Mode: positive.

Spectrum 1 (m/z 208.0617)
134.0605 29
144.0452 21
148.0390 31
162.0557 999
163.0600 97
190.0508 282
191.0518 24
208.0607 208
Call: The ion is C10H10NO4+. Confidence 1.00. tR 1.6 min.
Peaks:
- m/z 162.0557 C9H8NO2+ (CH2O2 lost)
- m/z 190.0508 C10H8NO3+ (H2O lost)
- m/z 208.0607 C10H10NO4+ (precursor)

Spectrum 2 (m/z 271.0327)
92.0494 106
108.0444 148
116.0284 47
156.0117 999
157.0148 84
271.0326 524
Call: [M+H]+, C9H10N4O2S2, Cc1nnc(NS(=O)(=O)c2ccc(N)cc2)s1, sulfamethizole [level 2]. tR 2.2 min.
Peaks:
- m/z 92.0494 C6H6N+
- m/z 108.0444 C6H6NO+
- m/z 116.0284 C3H6N3S+
- m/z 156.0117 C6H6NO2S+
- m/z 271.0326 C9H11N4O2S2+ (precursor)

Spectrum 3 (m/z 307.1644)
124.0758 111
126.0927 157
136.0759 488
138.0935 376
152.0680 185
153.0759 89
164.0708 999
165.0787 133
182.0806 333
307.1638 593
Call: The ion is C16H23N2O4+. Confidence 0.99. tR 2.8 min.
Peaks:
- m/z 124.0758 C7H10NO+
- m/z 126.0927 C7H12NO+
- m/z 136.0759 C8H10NO+
- m/z 164.0708 C9H10NO2+
- m/z 182.0806 C9H12NO3+
- m/z 307.1638 C16H23N2O4+ (precursor)

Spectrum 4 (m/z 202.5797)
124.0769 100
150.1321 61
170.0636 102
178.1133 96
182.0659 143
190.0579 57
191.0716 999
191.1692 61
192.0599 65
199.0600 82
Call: No confident match or formula. tR 2.8 min.

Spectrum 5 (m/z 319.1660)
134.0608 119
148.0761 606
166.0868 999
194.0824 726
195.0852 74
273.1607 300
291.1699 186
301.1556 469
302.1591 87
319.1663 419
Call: Ion C17H23N2O4+, likely [M+H]+ of C17H22N2O4; structure open. Confidence 0.96. tR 3.2 min.
Peaks:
- m/z 134.0608 C8H8NO+
- m/z 148.0761 C9H10NO+
- m/z 166.0868 C9H12NO2+
- m/z 194.0824 C10H12NO3+
- m/z 273.1607 C16H21N2O2+ (CH2O2 lost)
- m/z 291.1699 C16H23N2O3+ (CO lost)
- m/z 301.1556 C17H21N2O3+ (H2O lost)
- m/z 319.1663 C17H23N2O4+ (precursor)

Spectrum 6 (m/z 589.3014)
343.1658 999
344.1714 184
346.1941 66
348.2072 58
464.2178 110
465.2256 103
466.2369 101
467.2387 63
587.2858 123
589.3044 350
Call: Ion C33H41N4O6+, likely [M+H]+ of C33H40N4O6; structure open. Confidence 0.97. tR 4.0 min.
Peaks:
- m/z 343.1658 C19H23N2O4+
- m/z 346.1941 C22H24N3O+
- m/z 348.2072 C22H26N3O+
- m/z 464.2178 C26H30N3O5+
- m/z 465.2256 C28H33O6+
- m/z 589.3044 C33H41N4O6+ (precursor)
Possible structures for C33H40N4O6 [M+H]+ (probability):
- 12% CC=C1C(=Cc2[nH]c(C=C3N=C(CC4NC(=O)C(CC)=C4C)C(C)=C3CCC(=O)O)c(CCC(=O)O)c2C)NC(=O)C1C (in silico)
- 88% other

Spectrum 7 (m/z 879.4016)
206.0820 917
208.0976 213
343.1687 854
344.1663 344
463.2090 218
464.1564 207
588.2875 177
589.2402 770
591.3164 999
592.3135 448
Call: No confident match or formula. tR 4.0 min.

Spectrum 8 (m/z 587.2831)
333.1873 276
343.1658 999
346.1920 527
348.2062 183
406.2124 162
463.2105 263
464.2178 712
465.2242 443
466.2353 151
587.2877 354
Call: Ion C33H39N4O6+, likely [M+H]+ of C33H38N4O6; structure open. Confidence 0.91. tR 4.2 min.
Peaks:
- m/z 333.1873 C23H25O2+
- m/z 343.1658 C19H23N2O4+
- m/z 346.1920 C22H24N3O+
- m/z 348.2062 C22H26N3O+
- m/z 406.2124 C24H28N3O3+
- m/z 463.2105 C28H31O6+
- m/z 464.2178 C26H30N3O5+
- m/z 465.2242 C28H33O6+
- m/z 587.2877 C33H39N4O6+ (precursor)
Possible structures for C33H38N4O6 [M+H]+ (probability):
- 45% C=CC1=C(C)C(Cc2[nH]c(C=c3[nH]c(=CC4=NC(=O)C(C)C4=CC)c(C)c3CCC(=O)O)c(CCC(=O)O)c2C)NC1=O
- 55% other

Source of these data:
Organism: Homo sapiens
Mass spectrometer: impact
Sample metadata: method: C18 reverse phase, ESI positive, Maxis Impact HD; material: feces; clinical group: healthy; extract: ethanol-water (9:1); time: day 24
Study: Malawi Legume Study
Accession: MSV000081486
